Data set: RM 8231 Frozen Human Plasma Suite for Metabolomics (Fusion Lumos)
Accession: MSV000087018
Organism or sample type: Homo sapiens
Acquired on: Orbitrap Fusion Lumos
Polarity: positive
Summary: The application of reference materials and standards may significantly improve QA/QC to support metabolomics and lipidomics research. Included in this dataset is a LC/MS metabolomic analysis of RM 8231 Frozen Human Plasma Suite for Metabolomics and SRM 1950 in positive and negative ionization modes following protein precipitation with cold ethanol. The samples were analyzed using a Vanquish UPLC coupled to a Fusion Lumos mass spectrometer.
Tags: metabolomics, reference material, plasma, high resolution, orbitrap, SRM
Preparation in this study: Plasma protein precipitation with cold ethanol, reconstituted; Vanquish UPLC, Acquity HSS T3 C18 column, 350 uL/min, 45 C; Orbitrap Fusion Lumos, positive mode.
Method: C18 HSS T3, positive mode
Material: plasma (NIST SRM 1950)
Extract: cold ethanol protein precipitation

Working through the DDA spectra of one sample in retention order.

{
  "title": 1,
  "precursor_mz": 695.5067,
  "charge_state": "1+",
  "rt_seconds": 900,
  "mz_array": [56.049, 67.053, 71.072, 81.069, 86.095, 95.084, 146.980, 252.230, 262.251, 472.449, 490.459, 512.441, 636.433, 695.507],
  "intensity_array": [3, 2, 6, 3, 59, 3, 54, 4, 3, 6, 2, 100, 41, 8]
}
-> Likely formula C37H73N2O6P ([M+Na]+, ion C37H73N2NaO6P+). Likely class: Sphingolipids. Confidence 0.99.
Assigned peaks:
- 695.507 precursor
- 636.433 C34H64NNaO6P+ (C3H9N lost)
- 472.449 C32H58NO+
- 252.230 C16H30NO+
- 146.980 C2H5NaO4P+
- 86.095 C5H12N+

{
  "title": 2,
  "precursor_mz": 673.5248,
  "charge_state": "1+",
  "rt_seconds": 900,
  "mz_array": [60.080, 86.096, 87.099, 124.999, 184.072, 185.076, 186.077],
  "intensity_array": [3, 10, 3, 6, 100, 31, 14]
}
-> sphingomyelin; SM 32:2;O2; C37H73N2O6P; [M+H]+.
Assigned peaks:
- 184.072 C5H15NO4P+
- 124.999 C2H6O4P+
- 86.096 C5H12N+

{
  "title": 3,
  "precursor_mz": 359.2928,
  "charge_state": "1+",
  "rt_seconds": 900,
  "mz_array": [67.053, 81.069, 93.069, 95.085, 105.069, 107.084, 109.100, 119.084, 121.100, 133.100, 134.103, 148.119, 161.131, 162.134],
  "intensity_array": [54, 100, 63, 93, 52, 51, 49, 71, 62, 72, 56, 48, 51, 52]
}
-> The ion is C24H39O2+. Confidence 1.00.
Assigned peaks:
- 161.131 C12H17+
- 133.100 C10H13+
- 121.100 C9H13+
- 119.084 C9H11+
- 109.100 C8H13+
- 107.084 C8H11+
- 105.069 C8H9+
- 95.085 C7H11+
- 93.069 C7H9+
- 81.069 C6H9+
- 67.053 C5H7+

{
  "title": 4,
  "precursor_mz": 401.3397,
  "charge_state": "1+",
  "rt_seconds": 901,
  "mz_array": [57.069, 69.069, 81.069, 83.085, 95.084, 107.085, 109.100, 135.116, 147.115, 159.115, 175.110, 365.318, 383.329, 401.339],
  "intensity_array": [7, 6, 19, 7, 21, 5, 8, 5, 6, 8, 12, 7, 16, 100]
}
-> The ion is C27H45O2+. Likely class: Steroids and steroid derivatives. Confidence 1.00.
Assigned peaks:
- 401.339 precursor
- 383.329 C27H43O+ (H2O lost)
- 365.318 C27H41+ (2 H2O lost)
- 175.110 C12H15O+
- 159.115 C12H15+
- 147.115 C11H15+
- 135.116 C10H15+
- 109.100 C8H13+
- 107.085 C8H11+
- 95.084 C7H11+
- 83.085 C6H11+
- 81.069 C6H9+
- 69.069 C5H9+
- 57.069 C4H9+

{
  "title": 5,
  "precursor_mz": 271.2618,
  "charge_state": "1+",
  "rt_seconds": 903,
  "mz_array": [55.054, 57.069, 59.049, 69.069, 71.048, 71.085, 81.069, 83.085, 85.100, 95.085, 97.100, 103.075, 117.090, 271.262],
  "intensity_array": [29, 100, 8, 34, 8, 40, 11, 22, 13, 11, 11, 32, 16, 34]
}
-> Likely formula C17H34O2 ([M+H]+, ion C17H35O2+). Likely class: Fatty Acyls. Confidence 0.97.
Structure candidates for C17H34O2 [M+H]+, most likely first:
- Methyl hexadecanoate, CCCCCCCCCCCCCCCC(=O)OC, p=38%
- none of these, p=62%
Assigned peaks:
- 271.262 precursor
- 117.090 C6H13O2+
- 103.075 C5H11O2+
- 97.100 C7H13+
- 95.085 C7H11+
- 85.100 C6H13+
- 83.085 C6H11+
- 81.069 C6H9+
- 71.085 C5H11+
- 71.048 C4H7O+
- 69.069 C5H9+
- 59.049 C3H7O+
- 57.069 C4H9+
- 55.054 C4H7+

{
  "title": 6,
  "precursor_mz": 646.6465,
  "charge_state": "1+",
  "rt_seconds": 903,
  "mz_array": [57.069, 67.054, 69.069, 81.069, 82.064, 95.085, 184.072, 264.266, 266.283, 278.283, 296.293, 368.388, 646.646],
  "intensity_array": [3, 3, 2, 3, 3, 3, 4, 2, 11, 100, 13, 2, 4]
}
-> Likely formula C43H85NO3 ([M+H-H2O]+, ion C43H84NO2+). Likely class: Sphingolipids. Confidence 0.96.
Assigned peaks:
- 646.646 precursor
- 296.293 C19H38NO+
- 278.283 C19H36N+
- 266.283 C18H36N+

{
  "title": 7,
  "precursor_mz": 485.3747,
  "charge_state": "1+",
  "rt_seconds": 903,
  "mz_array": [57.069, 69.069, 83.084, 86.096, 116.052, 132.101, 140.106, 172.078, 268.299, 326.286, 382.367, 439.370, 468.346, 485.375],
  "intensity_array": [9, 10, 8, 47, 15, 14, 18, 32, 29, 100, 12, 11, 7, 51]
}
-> Likely formula C27H52N2O3S ([M+H]+, ion C27H53N2O3S+). Likely class: Carboxylic acids and derivatives. Confidence 0.97.
Assigned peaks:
- 485.375 precursor
- 468.346 C27H50NO3S+ (NH3 lost)
- 326.286 C20H40NS+
- 268.299 C18H38N+
- 172.078 C8H14NOS+
- 140.106 C8H14NO+
- 132.101 C6H14NO2+
- 116.052 C5H10NS+
- 86.096 C5H12N+
- 83.084 C6H11+
- 69.069 C5H9+
- 57.069 C4H9+

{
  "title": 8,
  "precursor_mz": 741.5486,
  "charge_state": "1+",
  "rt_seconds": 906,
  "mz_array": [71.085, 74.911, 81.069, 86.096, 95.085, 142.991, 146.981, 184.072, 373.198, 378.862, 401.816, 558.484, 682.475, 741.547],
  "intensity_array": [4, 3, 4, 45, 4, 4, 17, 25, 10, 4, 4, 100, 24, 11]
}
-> Likely formula C39H79N2O7P ([M+Na]+, ion C39H79N2NaO7P+). Likely class: Sphingolipids. Confidence 0.96.
Assigned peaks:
- 741.547 precursor
- 682.475 C36H70NNaO7P+ (C3H9N lost)
- 558.484 C36H64NO3+
- 146.981 C2H5NaO4P+
- 86.096 C5H12N+
- 81.069 C6H9+

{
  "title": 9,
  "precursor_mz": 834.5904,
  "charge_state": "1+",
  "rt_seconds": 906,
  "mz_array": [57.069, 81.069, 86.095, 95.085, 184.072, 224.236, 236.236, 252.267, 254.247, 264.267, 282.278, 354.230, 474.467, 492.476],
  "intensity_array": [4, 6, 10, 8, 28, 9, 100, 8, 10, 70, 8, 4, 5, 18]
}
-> Likely formula C44H83NO13 ([M+H]+, ion C44H84NO13+). Likely class: Sphingolipids. Confidence 0.95.
Assigned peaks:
- 264.267 C18H34N+
- 254.247 C16H32NO+
- 252.267 C17H34N+
- 236.236 C16H30N+
- 224.236 C15H30N+
- 184.072 C9H12O4+•
- 95.085 C7H11+
- 86.095 C5H12N+
- 81.069 C6H9+
- 57.069 C4H9+

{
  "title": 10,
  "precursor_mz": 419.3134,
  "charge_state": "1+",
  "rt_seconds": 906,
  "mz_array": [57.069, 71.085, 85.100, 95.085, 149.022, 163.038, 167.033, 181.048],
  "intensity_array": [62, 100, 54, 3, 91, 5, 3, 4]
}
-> Precursor ion composition C26H43O4+; no structure assigned.
Assigned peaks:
- 163.038 C9H7O3+
- 149.022 C8H5O3+
- 85.100 C6H13+
- 71.085 C5H11+
- 57.069 C4H9+

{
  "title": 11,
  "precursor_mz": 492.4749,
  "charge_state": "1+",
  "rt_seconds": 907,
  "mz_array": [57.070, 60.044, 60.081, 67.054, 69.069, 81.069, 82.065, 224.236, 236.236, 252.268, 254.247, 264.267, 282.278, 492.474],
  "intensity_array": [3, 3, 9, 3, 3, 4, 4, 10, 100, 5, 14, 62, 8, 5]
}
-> The ion is C32H62NO2+. Likely class: Sphingolipids. Confidence 1.00. May be an in-source fragment of 9.
Assigned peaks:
- 492.474 precursor
- 282.278 C18H36NO+
- 264.267 C18H34N+
- 254.247 C16H32NO+
- 236.236 C16H30N+
- 224.236 C15H30N+
- 82.065 C5H8N+
- 60.081 C3H10N+

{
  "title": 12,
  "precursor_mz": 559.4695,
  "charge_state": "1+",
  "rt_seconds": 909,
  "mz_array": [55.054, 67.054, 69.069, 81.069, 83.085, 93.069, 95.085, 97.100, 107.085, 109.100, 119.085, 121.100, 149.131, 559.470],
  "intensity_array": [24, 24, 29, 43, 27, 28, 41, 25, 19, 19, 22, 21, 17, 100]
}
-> Best ion formula, uncertain: C36H63O4+. Confidence 0.82.
Assigned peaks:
- 559.470 precursor
- 149.131 C11H17+
- 121.100 C9H13+
- 119.085 C9H11+
- 109.100 C8H13+
- 107.085 C8H11+
- 97.100 C7H13+
- 95.085 C7H11+
- 93.069 C7H9+
- 83.085 C6H11+
- 81.069 C6H9+
- 69.069 C5H9+
- 67.054 C5H7+
- 55.054 C4H7+

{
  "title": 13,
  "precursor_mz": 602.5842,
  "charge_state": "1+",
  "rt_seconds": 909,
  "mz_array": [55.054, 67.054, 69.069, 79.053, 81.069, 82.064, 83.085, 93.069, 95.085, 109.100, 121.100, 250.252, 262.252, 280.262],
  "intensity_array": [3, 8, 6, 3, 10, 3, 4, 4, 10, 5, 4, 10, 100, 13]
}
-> Likely formula C40H77NO3 ([M+H-H2O]+, ion C40H76NO2+). Likely class: Fatty Acyls. Confidence 0.96.
Assigned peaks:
- 280.262 C18H34NO+
- 262.252 C18H32N+
- 250.252 C17H32N+
- 109.100 C8H13+
- 95.085 C7H11+
- 83.085 C6H11+
- 81.069 C6H9+
- 69.069 C5H9+
- 67.054 C5H7+

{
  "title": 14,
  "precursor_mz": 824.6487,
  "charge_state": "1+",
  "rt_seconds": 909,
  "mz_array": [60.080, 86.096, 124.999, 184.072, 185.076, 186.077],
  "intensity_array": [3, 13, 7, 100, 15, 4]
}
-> Lipid: PC O-40:4 (C48H90NO7P, [M+H]+).
Assigned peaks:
- 184.072 C5H15NO4P+
- 124.999 C2H6O4P+
- 86.096 C5H12N+

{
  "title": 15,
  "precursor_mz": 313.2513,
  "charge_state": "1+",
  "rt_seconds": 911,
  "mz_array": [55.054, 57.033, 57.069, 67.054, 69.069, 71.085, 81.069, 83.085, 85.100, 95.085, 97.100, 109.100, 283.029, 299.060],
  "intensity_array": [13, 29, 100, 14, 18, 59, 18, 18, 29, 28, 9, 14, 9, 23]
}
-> The ion is C22H33O+. Confidence 0.99.
Assigned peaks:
- 109.100 C8H13+
- 97.100 C7H13+
- 95.085 C7H11+
- 85.100 C6H13+
- 83.085 C6H11+
- 81.069 C6H9+
- 71.085 C5H11+
- 69.069 C5H9+
- 67.054 C5H7+
- 57.069 C4H9+
- 57.033 C3H5O+
- 55.054 C4H7+

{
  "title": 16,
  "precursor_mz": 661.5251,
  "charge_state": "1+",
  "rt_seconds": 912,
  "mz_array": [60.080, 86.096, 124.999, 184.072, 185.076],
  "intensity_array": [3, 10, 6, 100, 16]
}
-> sphingomyelin; SM 31:1;O2; C36H73N2O6P; [M+H]+. Only the total of carbons and double bonds is known.
Assigned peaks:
- 184.072 C5H15NO4P+
- 124.999 C2H6O4P+
- 86.096 C5H12N+

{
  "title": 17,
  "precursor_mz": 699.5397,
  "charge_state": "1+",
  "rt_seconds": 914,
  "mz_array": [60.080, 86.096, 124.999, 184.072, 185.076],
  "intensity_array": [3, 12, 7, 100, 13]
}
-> Fragments are those of a sphingomyelin. Mass fits SM 34:3;O2, C39H75N2O6P, as [M+H]+. Sum composition; the individual chains are not resolved.
Assigned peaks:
- 184.072 C5H15NO4P+
- 124.999 C2H6O4P+
- 86.096 C5H12N+

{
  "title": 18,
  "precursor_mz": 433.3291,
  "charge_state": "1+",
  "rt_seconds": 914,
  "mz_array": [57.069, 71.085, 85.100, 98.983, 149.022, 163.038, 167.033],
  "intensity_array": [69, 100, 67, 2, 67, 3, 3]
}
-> The ion is C27H45O4+. Likely class: Benzene and substituted derivatives. Confidence 1.00.
Assigned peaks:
- 149.022 C8H5O3+
- 85.100 C6H13+
- 71.085 C5H11+
- 57.069 C4H9+

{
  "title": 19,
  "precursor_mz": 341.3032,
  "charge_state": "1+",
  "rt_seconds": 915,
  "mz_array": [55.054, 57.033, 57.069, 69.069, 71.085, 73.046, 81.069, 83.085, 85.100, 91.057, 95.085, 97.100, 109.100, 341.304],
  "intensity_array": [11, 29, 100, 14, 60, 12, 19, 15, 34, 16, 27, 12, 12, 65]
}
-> The ion is C21H41O3+. Confidence 1.00.
Assigned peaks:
- 341.304 precursor
- 109.100 C8H13+
- 97.100 C7H13+
- 95.085 C7H11+
- 85.100 C6H13+
- 83.085 C6H11+
- 81.069 C6H9+
- 71.085 C5H11+
- 69.069 C5H9+
- 57.069 C4H9+
- 57.033 C3H5O+
- 55.054 C4H7+

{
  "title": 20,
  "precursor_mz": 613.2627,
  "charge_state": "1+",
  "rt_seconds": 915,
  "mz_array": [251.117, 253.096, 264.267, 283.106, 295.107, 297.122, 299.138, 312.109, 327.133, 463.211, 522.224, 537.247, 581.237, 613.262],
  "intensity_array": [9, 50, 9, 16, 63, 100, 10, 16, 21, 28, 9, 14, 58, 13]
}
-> Likely formula C34H36N4O7 ([M+H]+, ion C34H37N4O7+). Likely class: Tetrapyrroles and derivatives. Confidence 0.92.
Assigned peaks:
- 613.262 precursor
- 581.237 C33H33N4O6+ (CH4O lost)
- 522.224 C33H32NO5+ (CH5N3O2 lost)
- 327.133 C18H19N2O4+
- 312.109 C17H16N2O4+•
- 299.138 C17H19N2O3+
- 297.122 C17H17N2O3+
- 295.107 C17H15N2O3+
- 283.106 C16H15N2O3+
- 253.096 C15H13N2O2+
- 251.117 C16H15N2O+

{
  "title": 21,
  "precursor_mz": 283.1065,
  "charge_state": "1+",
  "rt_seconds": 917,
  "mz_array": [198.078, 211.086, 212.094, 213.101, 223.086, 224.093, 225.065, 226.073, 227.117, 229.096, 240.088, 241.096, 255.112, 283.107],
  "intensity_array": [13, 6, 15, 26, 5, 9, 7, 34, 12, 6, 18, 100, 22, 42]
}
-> The ion is C16H15N2O3+. Confidence 0.99. May be an in-source fragment of 20.
Assigned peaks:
- 283.107 precursor
- 255.112 C15H15N2O2+ (CO lost)
- 241.096 C14H13N2O2+ (C2H2O lost)
- 240.088 C14H12N2O2+•
- 229.096 C13H13N2O2+ (C3H2O lost)
- 227.117 C14H15N2O+ (C2O2 lost)
- 226.073 C13H10N2O2+•
- 225.065 C13H9N2O2+ (C3H6O lost)
- 213.101 C13H13N2O+ (C3H2O2 lost)
- 212.094 C13H12N2O+•
- 211.086 C13H11N2O+ (C3H4O2 lost)
- 198.078 C12H10N2O+•

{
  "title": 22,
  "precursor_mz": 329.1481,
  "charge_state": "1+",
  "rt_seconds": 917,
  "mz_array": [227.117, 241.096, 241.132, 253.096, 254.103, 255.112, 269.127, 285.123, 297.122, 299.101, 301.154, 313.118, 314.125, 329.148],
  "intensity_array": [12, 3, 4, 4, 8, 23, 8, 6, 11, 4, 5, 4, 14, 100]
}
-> Likely formula C18H20N2O4 ([M+H]+, ion C18H21N2O4+). Confidence 0.97.
Assigned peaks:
- 329.148 precursor
- 299.101 C16H15N2O4+ (C2H6 lost)
- 297.122 C17H17N2O3+ (CH4O lost)
- 269.127 C16H17N2O2+ (C2H4O2 lost)
- 255.112 C15H15N2O2+ (C3H6O2 lost)
- 254.103 C15H14N2O2+•
- 253.096 C15H13N2O2+ (C3H8O2 lost)
- 241.132 C15H17N2O+ (C3H4O3 lost)
- 241.096 C14H13N2O2+ (C4H8O2 lost)
- 227.117 C14H15N2O+

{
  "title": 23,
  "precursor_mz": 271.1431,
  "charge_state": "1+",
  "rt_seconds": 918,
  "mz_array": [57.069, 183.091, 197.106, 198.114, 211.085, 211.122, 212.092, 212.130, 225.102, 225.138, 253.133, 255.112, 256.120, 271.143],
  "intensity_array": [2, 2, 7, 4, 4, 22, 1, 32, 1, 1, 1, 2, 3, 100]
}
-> Likely formula C16H18N2O2 ([M+H]+, ion C16H19N2O2+). Confidence 0.94.
Structure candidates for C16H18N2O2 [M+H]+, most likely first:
- O=C(O)CCc1ccc2[nH]c3c(c2c1)C1CCN3CC1, p=15%
- none of these, p=85%
Assigned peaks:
- 271.143 precursor
- 212.130 C14H16N2+•
- 211.122 C14H15N2+ (C2H4O2 lost)
- 211.085 C13H11N2O+ (C3H8O lost)
- 198.114 C13H14N2+•
- 197.106 C13H13N2+ (C3H6O2 lost)
- 183.091 C12H11N2+ (C4H8O2 lost)
- 57.069 C4H9+

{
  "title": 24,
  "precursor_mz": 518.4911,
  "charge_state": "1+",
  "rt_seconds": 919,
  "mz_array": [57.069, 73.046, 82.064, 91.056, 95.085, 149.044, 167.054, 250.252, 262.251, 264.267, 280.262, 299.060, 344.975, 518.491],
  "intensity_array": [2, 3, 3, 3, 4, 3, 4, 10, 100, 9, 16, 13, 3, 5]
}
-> Likely formula C34H65NO3 ([M+H-H2O]+, ion C34H64NO2+). Confidence 0.98.
Assigned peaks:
- 518.491 precursor
- 280.262 C18H34NO+
- 264.267 C18H34N+
- 262.251 C18H32N+
- 250.252 C17H32N+

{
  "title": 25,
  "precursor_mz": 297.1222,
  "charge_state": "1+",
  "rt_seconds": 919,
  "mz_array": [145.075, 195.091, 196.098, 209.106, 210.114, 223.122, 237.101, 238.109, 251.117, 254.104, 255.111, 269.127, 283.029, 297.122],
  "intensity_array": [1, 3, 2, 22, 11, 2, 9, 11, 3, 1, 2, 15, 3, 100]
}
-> The ion is C17H17N2O3+. Confidence 0.99.
Assigned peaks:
- 297.122 precursor
- 269.127 C16H17N2O2+ (CO lost)
- 255.111 C15H15N2O2+ (C2H2O lost)
- 251.117 C16H15N2O+ (CH2O2 lost)
- 238.109 C15H14N2O+•
- 237.101 C15H13N2O+ (C2H4O2 lost)
- 223.122 C15H15N2+ (C2H2O3 lost)
- 210.114 C14H14N2+•
- 209.106 C14H13N2+ (C3H4O3 lost)
- 195.091 C13H11N2+
- 145.075 C9H9N2+

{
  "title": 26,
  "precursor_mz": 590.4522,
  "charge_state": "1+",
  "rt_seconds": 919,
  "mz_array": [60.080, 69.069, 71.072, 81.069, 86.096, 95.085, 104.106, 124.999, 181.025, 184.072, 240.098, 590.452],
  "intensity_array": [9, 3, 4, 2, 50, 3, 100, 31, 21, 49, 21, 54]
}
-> The ion is C32H65NO6P+. Likely class: Glycerophospholipids. Confidence 0.98.
Assigned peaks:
- 590.452 precursor
- 240.098 C8H19NO5P+
- 184.072 C5H15NO4P+
- 181.025 C5H10O5P+
- 124.999 C2H6O4P+
- 104.106 C5H14NO+
- 86.096 C5H12N+
- 60.080 C3H10N+

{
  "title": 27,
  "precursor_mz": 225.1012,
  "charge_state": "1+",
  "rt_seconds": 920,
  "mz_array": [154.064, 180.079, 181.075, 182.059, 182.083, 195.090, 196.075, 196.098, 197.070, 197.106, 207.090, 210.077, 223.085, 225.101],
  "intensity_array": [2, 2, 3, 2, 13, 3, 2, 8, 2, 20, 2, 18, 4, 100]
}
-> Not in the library, but it fragments like Pyocyanin (Cn1c2cccc(=O)c-2nc2ccccc21) offset by +14.0157 = +CH2. Formula C14H12N2O, [M+H]+. The scaffold is a hypothesis.
Assigned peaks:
- 225.101 precursor
- 210.077 C13H10N2O+•
- 207.090 C14H11N2+ (H2O lost)
- 197.106 C13H13N2+ (CO lost)
- 197.070 C12H9N2O+ (C2H4 lost)
- 196.098 C13H12N2+•
- 195.090 C13H11N2+ (CH2O lost)
- 182.083 C12H10N2+•
- 181.075 C12H9N2+ (C2H4O lost)
- 154.064 C11H8N+ (C3H5NO lost)

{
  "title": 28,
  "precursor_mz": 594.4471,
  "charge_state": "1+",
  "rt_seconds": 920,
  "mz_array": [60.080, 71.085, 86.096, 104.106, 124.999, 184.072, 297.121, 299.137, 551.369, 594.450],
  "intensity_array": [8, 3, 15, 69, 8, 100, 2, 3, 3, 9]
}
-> [M+H]+ of LPC 23:0, C31H64NO7P (rule-based lipid annotation). The spectrum gives chain length, not branching or attachment site.
Assigned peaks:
- 594.450 precursor
- 184.072 C5H15NO4P+
- 124.999 C2H6O4P+
- 104.106 C5H14NO+
- 86.096 C5H12N+
- 60.080 C3H10N+

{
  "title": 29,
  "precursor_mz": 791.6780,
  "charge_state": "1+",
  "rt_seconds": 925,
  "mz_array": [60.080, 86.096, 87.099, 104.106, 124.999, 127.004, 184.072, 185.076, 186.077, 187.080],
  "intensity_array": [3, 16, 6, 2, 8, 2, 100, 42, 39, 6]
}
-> Not annotated.

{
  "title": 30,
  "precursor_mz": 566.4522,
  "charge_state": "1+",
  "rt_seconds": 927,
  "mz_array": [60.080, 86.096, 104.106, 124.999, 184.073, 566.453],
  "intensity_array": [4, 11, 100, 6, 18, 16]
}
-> The ion is C30H65NO6P+. Confidence 1.00.
Assigned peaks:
- 566.453 precursor
- 184.073 C5H15NO4P+
- 124.999 C2H6O4P+
- 104.106 C5H14NO+
- 86.096 C5H12N+
- 60.080 C3H10N+

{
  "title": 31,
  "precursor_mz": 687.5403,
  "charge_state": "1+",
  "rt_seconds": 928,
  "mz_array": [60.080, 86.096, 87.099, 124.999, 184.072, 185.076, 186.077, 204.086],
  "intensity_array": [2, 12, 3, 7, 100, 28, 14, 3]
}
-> Lipid: SM 33:2;O2 (C38H75N2O6P, [M+H]+). Only the total of carbons and double bonds is known.
Assigned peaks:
- 184.072 C5H15NO4P+
- 124.999 C2H6O4P+
- 86.096 C5H12N+

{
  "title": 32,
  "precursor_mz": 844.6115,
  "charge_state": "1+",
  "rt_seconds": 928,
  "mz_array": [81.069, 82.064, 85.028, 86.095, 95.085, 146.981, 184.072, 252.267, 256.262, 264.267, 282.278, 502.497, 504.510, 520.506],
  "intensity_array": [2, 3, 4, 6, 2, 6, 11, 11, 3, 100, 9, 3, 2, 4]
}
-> Likely formula C46H87NO13 ([M+H-H2O]+, ion C46H86NO12+). Likely class: Sphingolipids. Confidence 0.95.
Assigned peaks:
- 520.506 C34H66NO2+
- 282.278 C18H36NO+
- 264.267 C18H34N+
- 252.267 C17H34N+
- 184.072 C9H12O4+•
- 86.095 C5H12N+
- 85.028 C4H5O2+

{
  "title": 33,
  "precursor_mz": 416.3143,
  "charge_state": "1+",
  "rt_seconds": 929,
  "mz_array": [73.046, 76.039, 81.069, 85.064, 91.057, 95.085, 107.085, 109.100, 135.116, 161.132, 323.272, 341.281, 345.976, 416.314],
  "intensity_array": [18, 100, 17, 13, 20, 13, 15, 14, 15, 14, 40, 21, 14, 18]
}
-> Glycolithocholic acid, CC(CCC(=O)NCC(=O)O)C1CCC2C3CCC4CC(O)CCC4(C)C3CCC12C or a close isomer (C26H43NO4, [M+H-H2O]+). Likely class: Steroids and steroid derivatives. Confidence 0.95.
Structure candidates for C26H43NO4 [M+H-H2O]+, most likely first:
- Glycolithocholic acid, CC(CCC(=O)NCC(=O)O)C1CCC2C3CCC4CC(O)CCC4(C)C3CCC12C, p=40%
- none of these, p=60%
Assigned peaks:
- 416.314 precursor
- 341.281 C24H37O+ (C2H5NO2 lost)
- 161.132 C12H17+
- 135.116 C10H15+
- 109.100 C8H13+
- 107.085 C8H11+
- 95.085 C7H11+
- 85.064 C5H9O+
- 81.069 C6H9+
- 76.039 C2H6NO2+
